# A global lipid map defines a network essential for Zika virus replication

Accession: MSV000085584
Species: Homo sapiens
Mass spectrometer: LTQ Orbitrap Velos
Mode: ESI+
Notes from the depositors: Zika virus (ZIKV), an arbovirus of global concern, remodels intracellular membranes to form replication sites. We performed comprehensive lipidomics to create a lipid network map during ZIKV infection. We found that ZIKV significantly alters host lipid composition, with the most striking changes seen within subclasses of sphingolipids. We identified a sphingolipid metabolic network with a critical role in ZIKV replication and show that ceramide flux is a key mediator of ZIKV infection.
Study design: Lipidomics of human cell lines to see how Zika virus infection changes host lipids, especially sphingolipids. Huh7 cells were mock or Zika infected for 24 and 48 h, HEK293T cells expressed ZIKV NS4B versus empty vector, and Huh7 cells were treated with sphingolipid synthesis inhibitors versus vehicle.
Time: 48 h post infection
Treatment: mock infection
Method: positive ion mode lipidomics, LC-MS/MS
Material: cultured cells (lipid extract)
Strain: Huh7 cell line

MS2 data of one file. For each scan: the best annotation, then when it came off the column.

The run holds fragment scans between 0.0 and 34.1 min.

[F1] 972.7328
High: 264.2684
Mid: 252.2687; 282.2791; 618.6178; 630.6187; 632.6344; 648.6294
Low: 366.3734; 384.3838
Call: Ion C54H102NO13+, likely [M+H]+ of C54H101NO13; structure open. (p = 0.99). RT 23.72 min.
Assigned peaks: 648.6294: C42H82NO3+ | 632.6344: C42H82NO2+ | 630.6187: C42H80NO2+ | 618.6178: C41H80NO2+ | 384.3838: C24H50NO2+ | 282.2791: C18H36NO+ | 264.2684: C18H34N+ | 252.2687: C17H34N+

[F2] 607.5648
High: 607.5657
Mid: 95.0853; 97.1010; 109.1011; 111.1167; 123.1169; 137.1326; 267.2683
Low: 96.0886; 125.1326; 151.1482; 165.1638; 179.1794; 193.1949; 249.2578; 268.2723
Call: Composition C39H75O4+; not identified further. (p = 1.00). RT 24.90 min.
Assigned peaks: 607.5657: C39H75O4+ (precursor) | 267.2683: C18H35O+ | 249.2578: C18H33+ | 165.1638: C12H21+ | 151.1482: C11H19+ | 137.1326: C10H17+ | 125.1326: C9H17+ | 123.1169: C9H15+ | 111.1167: C8H15+ | 109.1011: C8H13+ | 97.1010: C7H13+ | 95.0853: C7H11+

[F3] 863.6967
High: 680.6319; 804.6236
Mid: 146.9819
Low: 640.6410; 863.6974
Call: Ion C49H97N2NaO6P+, likely [M+Na]+ of C49H97N2O6P; structure open. (p = 0.98). RT 24.14 min.
Assigned peaks: 863.6974: C49H97N2NaO6P+ (precursor) | 804.6236: C46H88NNaO6P+ (C3H9N lost) | 146.9819: C2H5NaO4P+

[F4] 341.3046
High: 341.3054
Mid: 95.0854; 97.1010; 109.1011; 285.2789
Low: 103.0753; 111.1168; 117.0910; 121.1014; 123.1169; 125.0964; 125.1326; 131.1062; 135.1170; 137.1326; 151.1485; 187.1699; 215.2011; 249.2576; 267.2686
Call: Composition C21H41O3+; not identified further. (p = 1.00). RT 24.13 min.
Assigned peaks: 341.3054: C21H41O3+ (precursor) | 285.2789: C18H37O2+ (C3H4O lost) | 267.2686: C18H35O+ (C3H6O2 lost) | 249.2576: C18H33+ (C3H8O3 lost) | 215.2011: C13H27O2+ (C8H14O lost) | 187.1699: C11H23O2+ (C10H18O lost) | 151.1485: C11H19+ (C10H22O3 lost) | 137.1326: C10H17+ | 135.1170: C10H15+ | 131.1062: C7H15O2+ | 125.1326: C9H17+ | 125.0964: C8H13O+ | 123.1169: C9H15+ | 121.1014: C9H13+ | 117.0910: C6H13O2+ | 111.1168: C8H15+ | 109.1011: C8H13+ | 103.0753: C5H11O2+ | 97.1010: C7H13+ | 95.0854: C7H11+

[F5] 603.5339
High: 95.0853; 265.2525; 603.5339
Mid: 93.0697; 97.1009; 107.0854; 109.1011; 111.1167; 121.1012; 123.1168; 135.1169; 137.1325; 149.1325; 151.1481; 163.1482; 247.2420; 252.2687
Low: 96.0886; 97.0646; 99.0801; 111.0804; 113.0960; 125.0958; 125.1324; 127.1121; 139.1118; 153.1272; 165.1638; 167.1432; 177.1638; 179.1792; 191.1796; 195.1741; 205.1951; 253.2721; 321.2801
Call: Composition C39H71O4+; not identified further. (p = 1.00). RT 25.28 min.
Assigned peaks: 603.5339: C39H71O4+ (precursor) | 265.2525: C18H33O+ | 247.2420: C18H31+ | 205.1951: C15H25+ | 191.1796: C14H23+ | 177.1638: C13H21+ | 165.1638: C12H21+ | 163.1482: C12H19+ | 153.1272: C10H17O+ | 151.1481: C11H19+ | 149.1325: C11H17+ | 139.1118: C9H15O+ | 137.1325: C10H17+ | 135.1169: C10H15+ | 125.1324: C9H17+ | 123.1168: C9H15+ | 121.1012: C9H13+ | 113.0960: C7H13O+ | 111.1167: C8H15+ | 111.0804: C7H11O+ | 109.1011: C8H13+ | 107.0854: C8H11+ | 97.1009: C7H13+ | 95.0853: C7H11+ | 93.0697: C7H9+

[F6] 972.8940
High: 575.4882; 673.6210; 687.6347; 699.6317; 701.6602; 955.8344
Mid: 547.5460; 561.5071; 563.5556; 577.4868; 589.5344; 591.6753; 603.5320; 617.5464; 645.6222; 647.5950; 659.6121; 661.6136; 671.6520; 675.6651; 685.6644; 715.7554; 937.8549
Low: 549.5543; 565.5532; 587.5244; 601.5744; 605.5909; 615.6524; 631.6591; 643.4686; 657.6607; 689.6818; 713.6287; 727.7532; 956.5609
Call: Composition C62H118NO6+; not identified further. (p = 0.97). RT 29.07 min.
Assigned peaks: 937.8549: C62H113O5+ (H2O + NH3 lost) | 699.6317: C46H83O4+ | 675.6651: C45H87O3+ | 671.6520: C42H87O5+ | 661.6136: C43H81O4+ | 647.5950: C42H79O4+ | 603.5320: C39H71O4+ | 601.5744: C37H77O5+ | 575.4882: C36H65NO4+• | 561.5071: C33H69O6+ | 547.5460: C37H71O2+

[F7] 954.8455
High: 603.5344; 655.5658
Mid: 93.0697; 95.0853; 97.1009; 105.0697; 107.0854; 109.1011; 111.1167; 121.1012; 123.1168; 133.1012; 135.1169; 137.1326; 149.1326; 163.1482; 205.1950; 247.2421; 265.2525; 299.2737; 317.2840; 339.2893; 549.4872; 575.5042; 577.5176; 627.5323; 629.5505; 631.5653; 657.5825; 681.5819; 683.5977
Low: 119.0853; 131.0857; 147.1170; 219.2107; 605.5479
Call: Lipid: TG 58:5 (C61H108O6, [M+NH4]+). Sum composition; the individual chains are not resolved. RT 28.12 min.
Assigned peaks: 683.5977: C45H79O4+ | 681.5819: C45H77O4+ | 657.5825: C43H77O4+ | 655.5658: C43H75O4+ | 631.5653: C41H75O4+ | 629.5505: C41H73O4+ | 627.5323: C41H71O4+ | 605.5479: C39H73O4+ | 603.5344: C39H71O4+ | 577.5176: C37H69O4+ | 575.5042: C37H67O4+ | 549.4872: C35H65O4+ | 339.2893: C21H39O3+ | 317.2840: C22H37O+ | 299.2737: C22H35+ | 265.2525: C18H33O+ | 247.2421: C18H31+ | 219.2107: C16H27+ | 205.1950: C15H25+ | 163.1482: C12H19+ | 149.1326: C11H17+ | 137.1326: C10H17+ | 135.1169: C10H15+ | 133.1012: C10H13+ | 131.0857: C10H11+ | 123.1168: C9H15+ | 121.1012: C9H13+ | 119.0853: C9H11+ | 111.1167: C8H15+ | 109.1011: C8H13+ | 107.0854: C8H11+ | 105.0697: C8H9+ | 97.1009: C7H13+ | 95.0853: C7H11+ | 93.0697: C7H9+

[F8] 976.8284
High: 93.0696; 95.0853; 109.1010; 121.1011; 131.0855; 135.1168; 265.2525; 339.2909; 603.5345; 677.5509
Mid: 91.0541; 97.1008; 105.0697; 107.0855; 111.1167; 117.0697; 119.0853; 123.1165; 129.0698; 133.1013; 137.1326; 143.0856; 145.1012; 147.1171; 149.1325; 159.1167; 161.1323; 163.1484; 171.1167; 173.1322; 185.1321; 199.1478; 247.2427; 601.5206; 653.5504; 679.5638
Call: Composition C63H110NO6+; not identified further. Likely class: Glycerolipids. (p = 0.99). RT 27.56 min.
Assigned peaks: 679.5638: C45H75O4+ | 677.5509: C45H73O4+ | 653.5504: C43H73O4+ | 603.5345: C39H71O4+ | 601.5206: C39H69O4+ | 339.2909: C24H37N+• | 265.2525: C18H33O+ | 247.2427: C18H31+ | 199.1478: C15H19+ | 185.1321: C14H17+ | 173.1322: C13H17+ | 171.1167: C13H15+ | 163.1484: C12H19+ | 161.1323: C12H17+ | 159.1167: C12H15+ | 149.1325: C11H17+ | 147.1171: C11H15+ | 145.1012: C11H13+ | 143.0856: C11H11+ | 137.1326: C10H17+ | 135.1168: C10H15+ | 133.1013: C10H13+ | 131.0855: C10H11+ | 129.0698: C10H9+ | 123.1165: C9H15+ | 121.1011: C9H13+ | 119.0853: C9H11+ | 117.0697: C9H9+ | 111.1167: C8H15+ | 109.1010: C8H13+ | 107.0855: C8H11+ | 105.0697: C8H9+ | 97.1008: C7H13+ | 95.0853: C7H11+ | 93.0696: C7H9+ | 91.0541: C7H7+

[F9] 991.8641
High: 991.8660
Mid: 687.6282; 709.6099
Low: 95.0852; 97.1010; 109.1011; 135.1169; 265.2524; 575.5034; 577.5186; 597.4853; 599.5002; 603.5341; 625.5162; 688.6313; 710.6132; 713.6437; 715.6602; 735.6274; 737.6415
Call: Tentative composition C63H116NaO6+. RT 29.19 min.
Assigned peaks: 991.8660: C63H116NaO6+ (precursor) | 735.6274: C47H84NaO4+ | 625.5162: C39H70NaO4+ | 599.5002: C37H68NaO4+ | 265.2524: C18H33O+ | 135.1169: C10H15+ | 109.1011: C8H13+ | 97.1010: C7H13+ | 95.0852: C7H11+

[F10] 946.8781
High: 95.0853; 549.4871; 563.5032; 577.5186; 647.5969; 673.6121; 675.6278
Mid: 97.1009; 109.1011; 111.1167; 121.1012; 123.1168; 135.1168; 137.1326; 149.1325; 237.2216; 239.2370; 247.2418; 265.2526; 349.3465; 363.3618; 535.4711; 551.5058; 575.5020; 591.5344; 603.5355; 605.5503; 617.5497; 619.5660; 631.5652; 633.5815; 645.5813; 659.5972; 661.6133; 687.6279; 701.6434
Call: Level 3: TG 57:2 | C60H112O6 | [M+NH4]+. RT 29.01 min.
Assigned peaks: 701.6434: C46H85O4+ | 687.6279: C45H83O4+ | 675.6278: C44H83O4+ | 673.6121: C44H81O4+ | 661.6133: C43H81O4+ | 659.5972: C43H79O4+ | 647.5969: C42H79O4+ | 645.5813: C42H77O4+ | 633.5815: C41H77O4+ | 631.5652: C41H75O4+ | 619.5660: C40H75O4+ | 617.5497: C40H73O4+ | 605.5503: C39H73O4+ | 603.5355: C39H71O4+ | 591.5344: C38H71O4+ | 577.5186: C37H69O4+ | 575.5020: C37H67O4+ | 563.5032: C36H67O4+ | 551.5058: C35H67O4+ | 549.4871: C35H65O4+ | 535.4711: C34H63O4+ | 363.3618: C25H47O+ | 349.3465: C24H45O+ | 265.2526: C18H33O+ | 247.2418: C18H31+ | 239.2370: C16H31O+ | 237.2216: C16H29O+ | 149.1325: C11H17+ | 137.1326: C10H17+ | 135.1168: C10H15+ | 123.1168: C9H15+ | 121.1012: C9H13+ | 111.1167: C8H15+ | 109.1011: C8H13+ | 97.1009: C7H13+ | 95.0853: C7H11+

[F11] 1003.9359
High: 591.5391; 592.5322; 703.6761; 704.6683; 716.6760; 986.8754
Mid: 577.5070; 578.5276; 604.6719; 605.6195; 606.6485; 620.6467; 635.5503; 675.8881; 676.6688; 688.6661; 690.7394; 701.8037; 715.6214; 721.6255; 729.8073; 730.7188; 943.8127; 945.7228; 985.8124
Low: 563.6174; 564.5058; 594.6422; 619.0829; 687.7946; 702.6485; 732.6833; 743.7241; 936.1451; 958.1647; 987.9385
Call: Composition C63H123N2O6+; not identified further. This ion alone may not settle the call. (p = 0.92). RT 29.79 min.
Assigned peaks: 743.7241: C45H95N2O5+ | 732.6833: C47H90NO4+ | 716.6760: C43H90NO6+ | 592.5322: C37H70NO4+

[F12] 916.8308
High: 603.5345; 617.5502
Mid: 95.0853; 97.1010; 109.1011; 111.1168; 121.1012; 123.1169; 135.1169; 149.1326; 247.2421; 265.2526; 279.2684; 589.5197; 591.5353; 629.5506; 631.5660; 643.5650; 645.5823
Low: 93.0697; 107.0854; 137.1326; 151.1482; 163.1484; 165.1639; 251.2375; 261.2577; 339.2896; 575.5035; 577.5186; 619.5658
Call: triacylglycerol; TG 55:3; C58H106O6; [M+NH4]+. Only the total of carbons and double bonds is known. RT 28.16 min.
Assigned peaks: 645.5823: C42H77O4+ | 643.5650: C42H75O4+ | 631.5660: C41H75O4+ | 629.5506: C41H73O4+ | 617.5502: C40H73O4+ | 603.5345: C39H71O4+ | 591.5353: C38H71O4+ | 589.5197: C38H69O4+ | 339.2896: C21H39O3+ | 279.2684: C19H35O+ | 265.2526: C18H33O+ | 247.2421: C18H31+ | 149.1326: C11H17+ | 135.1169: C10H15+ | 123.1169: C9H15+ | 121.1012: C9H13+ | 111.1168: C8H15+ | 109.1011: C8H13+ | 97.1010: C7H13+ | 95.0853: C7H11+

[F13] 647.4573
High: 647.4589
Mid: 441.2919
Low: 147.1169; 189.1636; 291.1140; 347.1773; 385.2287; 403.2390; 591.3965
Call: Ion C42H64O3P+, likely [M+H]+ of C42H63O3P; structure open. (p = 0.96). RT 24.69 min.
Chance of each structure for C42H63O3P [M+H]+: 0.42 Irgafos 168, CC(C)(C)c1ccc(OP(Oc2ccc(C(C)(C)C)cc2C(C)(C)C)Oc2ccc(C(C)(C)C)cc2C(C)(C)C)c(C(C)(C)C)c1 | 0.03 tris(3,5-ditert-butylphenyl) phosphite, CC(C)(C)c1cc(OP(Oc2cc(C(C)(C)C)cc(C(C)(C)C)c2)Oc2cc(C(C)(C)C)cc(C(C)(C)C)c2)cc(C(C)(C)C)c1 | 0.55 other
Assigned peaks: 647.4589: C42H64O3P+ (precursor) | 591.3965: C38H56O3P+ (C4H8 lost) | 403.2390: C24H36O3P+ | 347.1773: C20H28O3P+ | 291.1140: C16H20O3P+ | 189.1636: C14H21+ | 147.1169: C11H15+

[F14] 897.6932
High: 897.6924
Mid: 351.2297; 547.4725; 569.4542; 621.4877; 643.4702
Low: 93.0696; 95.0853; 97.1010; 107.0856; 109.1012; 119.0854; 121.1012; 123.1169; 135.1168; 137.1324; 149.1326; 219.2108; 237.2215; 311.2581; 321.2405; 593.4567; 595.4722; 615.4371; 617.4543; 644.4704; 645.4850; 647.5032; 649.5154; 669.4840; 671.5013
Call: Ion C57H94NaO6+, likely [M+Na]+ of C57H94O6; structure open. (p = 0.94). RT 26.22 min.
Assigned peaks: 897.6924: C57H94NaO6+ (precursor) | 669.4840: C43H66NaO4+ | 649.5154: C41H70NaO4+ | 615.4371: C39H60NaO4+ | 547.4725: C35H63O4+ | 351.2297: C22H32NaO2+ | 311.2581: C19H35O3+ | 237.2215: C16H29O+ | 219.2108: C16H27+ | 149.1326: C11H17+ | 135.1168: C10H15+ | 121.1012: C9H13+ | 109.1012: C8H13+ | 95.0853: C7H11+

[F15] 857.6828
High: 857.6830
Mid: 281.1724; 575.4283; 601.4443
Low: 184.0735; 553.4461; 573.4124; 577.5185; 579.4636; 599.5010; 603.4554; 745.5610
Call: Ion C51H94NaO8+, likely [M+Na]+ of C51H94O8; structure open. Likely class: Glycerolipids. (p = 0.97). RT 25.61 min.
Assigned peaks: 857.6830: C51H94NaO8+ (precursor) | 745.5610: C43H78NaO8+ (C8H16 lost) | 601.4443: C35H62NaO6+ | 579.4636: C35H63O6+ | 573.4124: C33H58NaO6+ | 281.1724: C14H26NaO4+ | 184.0735: C9H12O4+•

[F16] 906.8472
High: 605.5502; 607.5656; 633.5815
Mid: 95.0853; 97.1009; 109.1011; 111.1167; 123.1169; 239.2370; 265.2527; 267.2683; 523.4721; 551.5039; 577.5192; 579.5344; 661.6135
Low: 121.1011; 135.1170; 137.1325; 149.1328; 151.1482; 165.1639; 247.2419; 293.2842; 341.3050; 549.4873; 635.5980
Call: [M+NH4]+ of TG 54:1, C57H108O6 (rule-based lipid annotation). RT 28.80 min.
Assigned peaks: 661.6135: C43H81O4+ | 633.5815: C41H77O4+ | 607.5656: C39H75O4+ | 605.5502: C39H73O4+ | 579.5344: C37H71O4+ | 577.5192: C37H69O4+ | 551.5039: C35H67O4+ | 523.4721: C33H63O4+ | 267.2683: C18H35O+ | 265.2527: C18H33O+ | 239.2370: C16H31O+ | 137.1325: C10H17+ | 135.1170: C10H15+ | 123.1169: C9H15+ | 121.1011: C9H13+ | 111.1167: C8H15+ | 109.1011: C8H13+ | 97.1009: C7H13+ | 95.0853: C7H11+

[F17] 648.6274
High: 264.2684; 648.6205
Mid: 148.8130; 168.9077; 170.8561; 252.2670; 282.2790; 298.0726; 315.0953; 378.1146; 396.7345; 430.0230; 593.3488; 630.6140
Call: Fragments are those of a ceramide. Mass fits Cer 18:1;O2/24:1, C42H81NO3, as [M+H]+. Double-bond positions are not determined. RT 24.35 min.
Assigned peaks: 282.2790: C18H36NO+ | 264.2684: C18H34N+

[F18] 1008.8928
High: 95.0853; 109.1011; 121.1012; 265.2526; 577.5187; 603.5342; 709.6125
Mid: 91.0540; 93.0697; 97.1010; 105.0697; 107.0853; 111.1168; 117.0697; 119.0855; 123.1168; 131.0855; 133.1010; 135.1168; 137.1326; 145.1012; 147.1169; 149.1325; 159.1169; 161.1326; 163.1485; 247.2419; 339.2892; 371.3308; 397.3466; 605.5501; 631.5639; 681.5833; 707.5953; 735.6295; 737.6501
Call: triacylglycerol; TG 62:6; C65H114O6; [M+NH4]+. RT 28.55 min.
Assigned peaks: 735.6295: C49H83O4+ | 709.6125: C47H81O4+ | 707.5953: C47H79O4+ | 681.5833: C45H77O4+ | 631.5639: C41H75O4+ | 605.5501: C39H73O4+ | 603.5342: C39H71O4+ | 577.5187: C37H69O4+ | 397.3466: C28H45O+ | 371.3308: C26H43O+ | 339.2892: C21H39O3+ | 265.2526: C18H33O+ | 247.2419: C18H31+ | 163.1485: C12H19+ | 161.1326: C12H17+ | 159.1169: C12H15+ | 149.1325: C11H17+ | 147.1169: C11H15+ | 145.1012: C11H13+ | 137.1326: C10H17+ | 135.1168: C10H15+ | 133.1010: C10H13+ | 131.0855: C10H11+ | 123.1168: C9H15+ | 121.1012: C9H13+ | 119.0855: C9H11+ | 117.0697: C9H9+ | 111.1168: C8H15+ | 109.1011: C8H13+ | 107.0853: C8H11+ | 105.0697: C8H9+ | 97.1010: C7H13+ | 95.0853: C7H11+ | 93.0697: C7H9+ | 91.0540: C7H7+
